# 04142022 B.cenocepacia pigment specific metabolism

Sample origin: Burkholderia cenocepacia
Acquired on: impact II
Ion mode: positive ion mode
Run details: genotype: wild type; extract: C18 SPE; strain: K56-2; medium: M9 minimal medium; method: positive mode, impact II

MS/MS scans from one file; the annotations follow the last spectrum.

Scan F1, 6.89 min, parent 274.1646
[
69.034/6 <C4H5O+>
71.049/3
86.060/4 <C4H8NO+>
102.055/17 <C4H8NO2+>
104.071/4
109.101/5 <C8H13+>
112.039/65 <C5H6NO2+>
113.043/4
115.039/12 <C5H7O3+>
127.112/21 <C8H15O+>
128.115/2
130.050/100 <C5H8NO3+>
131.053/6
132.065/3
148.060/56 <C5H10NO4+>
149.064/4
150.076/21 <C5H12NO4+>
274.165/59 <C13H24NO5+ (precursor)>
]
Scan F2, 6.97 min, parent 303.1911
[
68.050/17 <C4H6N+>
70.065/11 <C4H8N+>
86.060/41 <C4H8NO+>
98.060/4
113.071/12 <C5H9N2O+>
114.055/100 <C5H8NO2+>
115.058/6
116.071/12 <C5H10NO2+>
127.112/13 <C8H15O+>
131.081/77
132.084/4
144.066/5 <C6H10NO3+>
159.076/70 <C6H11N2O3+>
160.080/5
177.087/98 <C6H13N2O4+>
178.090/7
285.180/5 <C14H25N2O4+>
303.191/34 <C14H27N2O5+ (precursor)>
]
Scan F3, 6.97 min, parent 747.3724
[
70.065/36 <C4H8N+>
86.097/23 <C5H12N+>
116.070/12 <C5H10NO2+>
136.076/7 <C8H10NO+>
231.114/3
233.128/100 <C13H17N2O2+>
234.132/13
261.123/27 <C14H17N2O3+>
262.125/4
279.134/10
372.192/3
376.186/44 <C19H26N3O5+>
377.190/9
469.242/3
604.312/5 <C33H42N5O6+>
632.307/30 <C34H42N5O7+>
633.307/10
747.369/26 <C39H51N6O9+ (precursor)>
]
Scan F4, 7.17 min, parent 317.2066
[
68.050/6 <C4H6N+>
70.065/4
85.076/3
86.060/27 <C4H8NO+>
113.071/14 <C5H9N2O+>
114.055/91 <C5H8NO2+>
115.058/5
116.071/5 <C5H10NO2+>
127.111/4
131.081/100
132.084/5
155.082/3
158.081/2
173.092/58 <C7H13N2O3+>
174.095/5
191.102/26 <C7H15N2O4+>
299.195/2
317.206/16 <C15H29N2O5+ (precursor)>
]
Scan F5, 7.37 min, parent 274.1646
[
70.065/12 <C4H8N+>
85.076/8
86.060/21 <C4H8NO+>
102.056/15 <C4H8NO2+>
104.071/11 <C4H10NO2+>
112.039/53 <C5H6NO2+>
114.055/21 <C5H8NO2+>
115.039/12 <C5H7O3+>
116.071/12 <C5H10NO2+>
127.112/35 <C8H15O+>
130.050/100 <C5H8NO3+>
131.082/34
132.066/14 <C5H10NO3+>
144.045/7 <C9H6NO+>
148.060/56 <C5H10NO4+>
149.092/11
150.076/63 <C5H12NO4+>
274.165/56 <C13H24NO5+ (precursor)>
]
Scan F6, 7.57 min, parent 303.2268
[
68.050/5 <C4H6N+>
70.065/29 <C4H8N+>
81.070/3
85.076/12 <C4H9N2+>
86.060/49 <C4H8NO+>
95.086/5 <C7H11+>
96.044/3
114.055/48 <C5H8NO2+>
116.071/38 <C5H10NO2+>
131.081/100
132.065/8 <C5H10NO3+>
132.084/5
149.092/39 <C5H13N2O3+>
155.142/5 <C10H19O+>
159.076/5 <C6H11N2O3+>
177.087/4
285.217/8 <C15H29N2O3+>
303.227/58 <C15H31N2O4+ (precursor)>
]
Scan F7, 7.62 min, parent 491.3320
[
84.044/4 <C4H6NO+>
87.044/2
102.055/44 <C4H8NO2+>
103.058/2
109.101/2
120.065/36 <C4H10NO3+>
121.068/1
127.112/8 <C8H15O+>
229.155/1
245.078/3
246.169/100 <C12H24NO4+>
247.173/13
250.141/2
268.151/21
269.155/3
]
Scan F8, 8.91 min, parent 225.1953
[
67.042/3
70.065/3
72.081/8 <C4H10N+>
82.065/22 <C5H8N+>
83.073/36
84.080/6 <C5H10N+>
85.076/21 <C4H9N2+>
91.054/8 <C7H7+>
99.091/100 <C5H11N2+>
100.098/25
122.084/3
127.086/8 <C6H11N2O+>
127.110/2
144.138/4
207.185/18 <C13H23N2+>
208.188/3
209.201/7
225.196/46 <C13H25N2O+ (precursor)>
]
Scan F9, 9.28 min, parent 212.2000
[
84.080/5 <C5H10N+>
86.096/45 <C5H12N+>
127.111/36 <C8H15O+>
144.138/25 <C8H18NO+>
156.138/12 <C9H18NO+>
212.200/100 <C13H26NO+ (precursor)>
]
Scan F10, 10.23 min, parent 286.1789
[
132.044/3 <C8H6NO+>
144.044/4 <C9H6NO+>
146.059/4 <C9H8NO+>
158.059/9 <C10H8NO+>
159.067/13 <C10H9NO+•>
160.074/5
162.054/5 <C9H8NO2+>
172.075/7 <C11H10NO+>
175.061/3
183.067/4
184.075/28 <C12H10NO+>
185.082/9
186.054/5 <C11H8NO2+>
198.091/38 <C13H12NO+>
199.096/7
212.106/6 <C14H14NO+>
240.138/5 <C16H18NO+>
286.180/100 <C18H24NO2+ (precursor)>
]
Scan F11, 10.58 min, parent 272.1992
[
82.065/2 <C5H8N+>
83.073/2
85.076/1
99.091/13
100.075/1 <C5H10NO+>
100.098/2
159.067/24 <C10H9NO+•>
160.072/4
172.075/11 <C11H10NO+>
173.082/3
184.075/2
185.083/2
186.090/2
211.180/1
253.227/1
254.235/5
270.185/4
272.200/100 <C18H26NO+ (precursor)>
]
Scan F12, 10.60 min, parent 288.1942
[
116.049/1 <C8H6N+>
120.044/1 <C7H6NO+>
144.044/4 <C9H6NO+>
158.060/2 <C10H8NO+>
159.067/37 <C10H9NO+•>
160.071/5
162.055/8 <C9H8NO2+>
163.058/1
172.075/9 <C11H10NO+>
173.081/2
175.063/2
186.091/10 <C12H12NO+>
187.094/1
200.107/1 <C13H14NO+>
214.122/2 <C14H16NO+>
228.138/1 <C15H18NO+>
270.185/1 <C18H24NO+>
288.195/100 <C18H26NO2+ (precursor)>
]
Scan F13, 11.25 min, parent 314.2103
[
144.044/2 <C9H6NO+>
146.060/2 <C9H8NO+>
158.060/7 <C10H8NO+>
159.067/26 <C10H9NO+•>
160.073/7
162.054/5 <C9H8NO2+>
172.075/14 <C11H10NO+>
173.081/3
174.054/3 <C10H8NO2+>
175.062/8 <C10H9NO2+•>
183.066/2
184.075/4 <C12H10NO+>
186.091/3 <C12H12NO+>
188.071/3 <C11H10NO2+>
198.091/3 <C13H12NO+>
212.107/2 <C14H14NO+>
216.103/2 <C13H14NO2+>
314.211/100 <C20H28NO2+ (precursor)>
]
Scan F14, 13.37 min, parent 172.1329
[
67.054/21 <C5H7+>
79.054/21 <C6H7+>
81.070/21 <C6H9+>
83.086/7 <C6H11+>
91.054/21 <C7H7+>
93.070/24 <C7H9+>
95.086/10 <C7H11+>
107.085/20 <C8H11+>
109.101/100 <C8H13+>
110.104/11
111.081/6 <C7H11O+>
125.096/14 <C8H13O+>
135.080/29
153.091/15
155.107/78 <C9H15O2+>
156.110/8
170.117/10
172.133/8 <C9H18NO2+ (precursor)>
]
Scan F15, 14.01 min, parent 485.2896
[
79.054/2
81.070/2
85.028/2
85.065/3
91.054/19 <C7H7+>
92.058/2
105.070/4 <C8H9+>
111.080/4 <C7H11O+>
127.076/2
133.101/100 <C10H13+>
134.105/8
147.080/3 <C10H11O+>
149.096/15 <C10H13O+>
150.099/2
153.091/3 <C9H13O2+>
171.101/8
189.112/7
485.288/3 <C29H41O6+ (precursor)>
]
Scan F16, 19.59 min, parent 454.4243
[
86.060/19 <C4H8NO+>
366.409/10 <C25H52N+>
376.394/5 <C26H50N+>
394.404/100 <C26H52NO+>
395.407/27
436.413/38 <C28H54NO2+>
437.418/14
454.424/10 <C28H56NO3+ (precursor)>
]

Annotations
F1 (274.1646): Ion C13H24NO5+, likely [M+H]+ of C13H23NO5; structure open. (p = 0.99).
Ranked candidates for C13H23NO5 [M+H]+: Glu-C8:0, CCCCCCCC(=O)NC(CCC(=O)O)C(=O)O, p=34% | other, p=66%
F2 (303.1911): The ion is C14H27N2O5+. Likely class: Carboxylic acids and derivatives.
F3 (747.3724): Ion C39H51N6O9+, likely [M+H]+ of C39H50N6O9; structure open. Likely class: Polypeptides. (p = 0.99).
Ranked candidates for C39H50N6O9 [M+H]+: CC(C)CC(NC(=O)C(Cc1ccccc1)NC(=O)C1CCC(=O)N1)C(=O)N1CCCC1C(=O)NC(Cc1ccc(O)cc1)C(=O)N1CCCC1C(=O)O (in silico), p=16% | other, p=84%
F4 (317.2066): Ion formula probably C15H29N2O5+. Likely class: Carboxylic acids and derivatives. (p = 0.87)
F5 (274.1646): Ion C13H24NO5+, likely [M+H]+ of C13H23NO5; structure open.
Ranked candidates for C13H23NO5 [M+H]+: Glu-C8:0, CCCCCCCC(=O)NC(CCC(=O)O)C(=O)O, p=33% | other, p=67%
F6 (303.2268): Ion C15H31N2O4+, likely [M+H]+ of C15H30N2O4; structure open.
F7 (491.3320): The ion is C24H47N2O8+. (p = 0.98)
F8 (225.1953): The ion is C13H25N2O+.
F9 (212.2000): Ion C13H26NO+, likely [M+H]+ of C13H25NO; structure open.
Ranked candidates for C13H25NO [M+H]+: C=CCCCNC(=O)CCCCCCC (in silico), p=12% | 1-(2-methylpyrrolidin-1-yl)octan-1-one, CCCCCCCC(=O)N1CCCC1C, p=4% | other, p=84%
F10 (286.1789): [M+H]+ of C18H23NO2; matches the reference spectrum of CCCCCC=CCc1c(C)c(O)c2ccccc2[n+]1[O-].
F11 (272.1992): Ion C18H26NO+, likely [M+H]+ of C18H25NO; structure open. Likely class: Quinolines and derivatives. (p = 0.99)
F12 (288.1942): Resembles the [M+H]+ spectrum of a known compound (CCCCCCCCCc1c(C)c(O)c2ccccc2[n+]1[O-], m/z 302.2115); the precursor differs by -CH2. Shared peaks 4, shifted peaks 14. Ion C18H26NO2+, neutral C18H25NO2. Likely change: one CH2 fewer (demethylated form or lower homolog). The scaffold is a hypothesis.
F13 (314.2103): Ion C20H28NO2+, likely [M+H]+ of C20H27NO2; structure open. Likely class: Quinolines and derivatives. (p = 0.91).
Ranked candidates for C20H27NO2 [M+H]+: 2-((Z)-undec-4'-enyl)-4-hydroxyquinoline N-oxide, CCCCCCC=CCCCc1cc(O)c2ccccc2[n+]1[O-], p=30% | other, p=70%
F14 (172.1329): The ion is C9H18NO2+.
F15 (485.2896): [M+H]+ of C29H40O6; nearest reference CCCc1ccc(C2OC(C(O)CO)C3OC(c4ccc(CCC)cc4)OC(CCC)C3O2)cc1, or a close isomer.
F16 (454.4243): Ion C28H56NO3+, likely [M+H]+ of C28H55NO3; structure open.
Ranked candidates for C28H55NO3 [M+H]+: CCCCCCCCCCCCCCCCCCCCCCCC(=O)C(CO)NC(C)=O (in silico), p=12% | other, p=88%
